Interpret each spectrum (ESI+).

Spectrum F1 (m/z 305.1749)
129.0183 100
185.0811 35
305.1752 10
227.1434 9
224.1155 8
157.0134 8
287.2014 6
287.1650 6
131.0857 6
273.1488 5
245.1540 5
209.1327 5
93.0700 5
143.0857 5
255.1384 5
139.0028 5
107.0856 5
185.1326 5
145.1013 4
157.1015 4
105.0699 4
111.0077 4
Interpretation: Tentative composition C18H25O4+. RT = 544 s.
Peaks:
- m/z 305.1752 precursor
- m/z 287.1650 C18H23O3+
- m/z 273.1488 C17H21O3+
- m/z 255.1384 C17H19O2+
- m/z 245.1540 C16H21O2+
- m/z 227.1434 C16H19O+
- m/z 209.1327 C16H17+
- m/z 185.1326 C14H17+
- m/z 185.0811 C9H13O4+
- m/z 157.1015 C12H13+
- m/z 145.1013 C11H13+
- m/z 143.0857 C11H11+
- m/z 131.0857 C10H11+
- m/z 129.0183 C5H5O4+
- m/z 111.0077 C5H3O3+
- m/z 107.0856 C8H11+
- m/z 105.0699 C8H9+
- m/z 93.0700 C7H9+

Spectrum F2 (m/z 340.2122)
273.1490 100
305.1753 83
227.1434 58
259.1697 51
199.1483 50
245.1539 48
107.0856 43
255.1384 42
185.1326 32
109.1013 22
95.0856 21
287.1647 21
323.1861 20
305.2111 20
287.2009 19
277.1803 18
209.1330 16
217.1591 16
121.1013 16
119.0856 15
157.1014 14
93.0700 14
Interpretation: Ion formula C18H30NO5+; adduct and structure open. RT = 547 s.
Peaks:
- m/z 323.1861 C18H27O5+
- m/z 305.1753 C18H25O4+
- m/z 287.1647 C18H23O3+
- m/z 277.1803 C17H25O3+
- m/z 273.1490 C17H21O3+
- m/z 259.1697 C17H23O2+
- m/z 255.1384 C17H19O2+
- m/z 245.1539 C16H21O2+
- m/z 227.1434 C16H19O+
- m/z 217.1591 C15H21O+
- m/z 209.1330 C16H17+
- m/z 199.1483 C15H19+
- m/z 185.1326 C14H17+
- m/z 157.1014 C12H13+
- m/z 121.1013 C9H13+
- m/z 119.0856 C9H11+
- m/z 109.1013 C8H13+
- m/z 107.0856 C8H11+
- m/z 95.0856 C7H11+
- m/z 93.0700 C7H9+

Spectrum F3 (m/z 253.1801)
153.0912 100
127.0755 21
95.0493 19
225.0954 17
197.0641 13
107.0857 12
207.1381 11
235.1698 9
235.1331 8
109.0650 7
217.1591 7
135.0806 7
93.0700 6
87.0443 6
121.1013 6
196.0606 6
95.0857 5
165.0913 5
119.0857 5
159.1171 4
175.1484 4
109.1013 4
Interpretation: Ion formula C15H25O3+; adduct and structure open. RT = 547 s.
Peaks:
- m/z 235.1698 C15H23O2+
- m/z 217.1591 C15H21O+
- m/z 207.1381 C13H19O2+
- m/z 175.1484 C13H19+
- m/z 165.0913 C10H13O2+
- m/z 159.1171 C12H15+
- m/z 153.0912 C9H13O2+
- m/z 135.0806 C9H11O+
- m/z 127.0755 C7H11O2+
- m/z 121.1013 C9H13+
- m/z 119.0857 C9H11+
- m/z 109.1013 C8H13+
- m/z 109.0650 C7H9O+
- m/z 107.0857 C8H11+
- m/z 95.0857 C7H11+
- m/z 95.0493 C6H7O+
- m/z 93.0700 C7H9+
- m/z 87.0443 C4H7O2+

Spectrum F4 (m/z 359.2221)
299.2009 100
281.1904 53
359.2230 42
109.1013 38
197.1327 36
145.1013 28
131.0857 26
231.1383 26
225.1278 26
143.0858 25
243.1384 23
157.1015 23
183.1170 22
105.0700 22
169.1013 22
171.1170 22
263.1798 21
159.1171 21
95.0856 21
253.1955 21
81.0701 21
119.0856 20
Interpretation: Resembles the [M+H-H2O]+ spectrum of 7-hydroxy-1,4a-dimethyl-9-oxo-7-propan-2-yl-2,3,4,4b,5,6,10,10a-octahydrophenanthrene-1-carboxylic acid (CC(C)C1(O)C=C2C(=O)CC3C(C)(C(=O)O)CCCC3(C)C2CC1, m/z 317.2111); the precursor differs by +C2H2O. (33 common, 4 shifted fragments) That gives C22H31O4+. Treat the relationship as a lead only. RT = 549 s.
Peaks:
- m/z 359.2230 precursor
- m/z 299.2009 C20H27O2+
- m/z 253.1955 C19H25+
- m/z 243.1384 C16H19O2+
- m/z 231.1383 C15H19O2+
- m/z 225.1278 C16H17O+
- m/z 197.1327 C15H17+
- m/z 183.1170 C14H15+
- m/z 171.1170 C13H15+
- m/z 169.1013 C13H13+
- m/z 159.1171 C12H15+
- m/z 157.1015 C12H13+
- m/z 145.1013 C11H13+
- m/z 143.0858 C11H11+
- m/z 131.0857 C10H11+
- m/z 119.0856 C9H11+
- m/z 109.1013 C8H13+
- m/z 105.0700 C8H9+
- m/z 95.0856 C7H11+
- m/z 81.0701 C6H9+

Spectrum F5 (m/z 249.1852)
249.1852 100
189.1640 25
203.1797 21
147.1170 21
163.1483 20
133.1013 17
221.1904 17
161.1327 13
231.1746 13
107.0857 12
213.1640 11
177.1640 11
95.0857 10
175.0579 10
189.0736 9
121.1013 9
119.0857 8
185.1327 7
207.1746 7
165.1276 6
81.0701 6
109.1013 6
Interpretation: Ion formula C16H25O2+; adduct and structure open. RT = 551 s.
Peaks:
- m/z 249.1852 precursor
- m/z 231.1746 C16H23O+
- m/z 221.1904 C15H25O+
- m/z 213.1640 C16H21+
- m/z 207.1746 C14H23O+
- m/z 203.1797 C15H23+
- m/z 189.1640 C14H21+
- m/z 185.1327 C14H17+
- m/z 177.1640 C13H21+
- m/z 165.1276 C11H17O+
- m/z 163.1483 C12H19+
- m/z 161.1327 C12H17+
- m/z 147.1170 C11H15+
- m/z 133.1013 C10H13+
- m/z 121.1013 C9H13+
- m/z 119.0857 C9H11+
- m/z 109.1013 C8H13+
- m/z 107.0857 C8H11+
- m/z 95.0857 C7H11+
- m/z 81.0701 C6H9+

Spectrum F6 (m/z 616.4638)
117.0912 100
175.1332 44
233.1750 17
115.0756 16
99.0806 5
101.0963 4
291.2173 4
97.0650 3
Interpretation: PPG (10), CC(O)COC(C)COC(C)COC(C)COC(C)COC(C)COC(C)COC(C)COC(C)COC(C)CO or a close isomer (C30H62O11, [M+NH4]+). Likely class: Organooxygen compounds. RT = 554 s.
Chance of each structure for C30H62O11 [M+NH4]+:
- PPG (10), CC(O)COC(C)COC(C)COC(C)COC(C)COC(C)COC(C)COC(C)COC(C)COC(C)CO: 48%
- CC(O)COC(C)COC(C)COC(C)COC(C)COCC(C)OCC(C)OCC(C)OCC(C)OCC(C)O: 10%
- other: 42%
Peaks:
- m/z 291.2173 C15H31O5+
- m/z 233.1750 C12H25O4+
- m/z 175.1332 C9H19O3+
- m/z 117.0912 C6H13O2+
- m/z 115.0756 C6H11O2+
- m/z 101.0963 C6H13O+
- m/z 99.0806 C6H11O+

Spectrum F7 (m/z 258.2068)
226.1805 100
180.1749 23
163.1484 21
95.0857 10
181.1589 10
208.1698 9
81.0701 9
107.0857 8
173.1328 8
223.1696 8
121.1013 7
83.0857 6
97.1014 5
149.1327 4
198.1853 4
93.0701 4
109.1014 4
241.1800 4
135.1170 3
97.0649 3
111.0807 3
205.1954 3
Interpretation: Ion formula C14H28NO3+; adduct and structure open. Likely class: Fatty Acyls. RT = 556 s.
Peaks:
- m/z 226.1805 C13H24NO2+
- m/z 223.1696 C14H23O2+
- m/z 208.1698 C13H22NO+
- m/z 198.1853 C12H24NO+
- m/z 181.1589 C12H21O+
- m/z 180.1749 C12H22N+
- m/z 173.1328 C13H17+
- m/z 163.1484 C12H19+
- m/z 149.1327 C11H17+
- m/z 121.1013 C9H13+
- m/z 107.0857 C8H11+
- m/z 97.1014 C7H13+
- m/z 95.0857 C7H11+
- m/z 83.0857 C6H11+
- m/z 81.0701 C6H9+

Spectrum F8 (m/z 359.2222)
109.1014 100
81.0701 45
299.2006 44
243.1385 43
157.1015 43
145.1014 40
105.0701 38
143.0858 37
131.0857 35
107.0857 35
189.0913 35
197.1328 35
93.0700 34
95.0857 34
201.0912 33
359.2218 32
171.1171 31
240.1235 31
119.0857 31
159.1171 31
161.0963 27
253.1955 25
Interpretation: Ion formula C22H31O4+; adduct and structure open. RT = 556 s.
Peaks:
- m/z 359.2218 precursor
- m/z 299.2006 C20H27O2+
- m/z 253.1955 C19H25+
- m/z 243.1385 C16H19O2+
- m/z 201.0912 C13H13O2+
- m/z 197.1328 C15H17+
- m/z 189.0913 C12H13O2+
- m/z 171.1171 C13H15+
- m/z 161.0963 C11H13O+
- m/z 159.1171 C12H15+
- m/z 157.1015 C12H13+
- m/z 145.1014 C11H13+
- m/z 143.0858 C11H11+
- m/z 131.0857 C10H11+
- m/z 119.0857 C9H11+
- m/z 109.1014 C8H13+
- m/z 107.0857 C8H11+
- m/z 105.0701 C8H9+
- m/z 95.0857 C7H11+
- m/z 93.0700 C7H9+
- m/z 81.0701 C6H9+

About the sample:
Source given for the study: environmental samples
Instrument: Q Exactive
Study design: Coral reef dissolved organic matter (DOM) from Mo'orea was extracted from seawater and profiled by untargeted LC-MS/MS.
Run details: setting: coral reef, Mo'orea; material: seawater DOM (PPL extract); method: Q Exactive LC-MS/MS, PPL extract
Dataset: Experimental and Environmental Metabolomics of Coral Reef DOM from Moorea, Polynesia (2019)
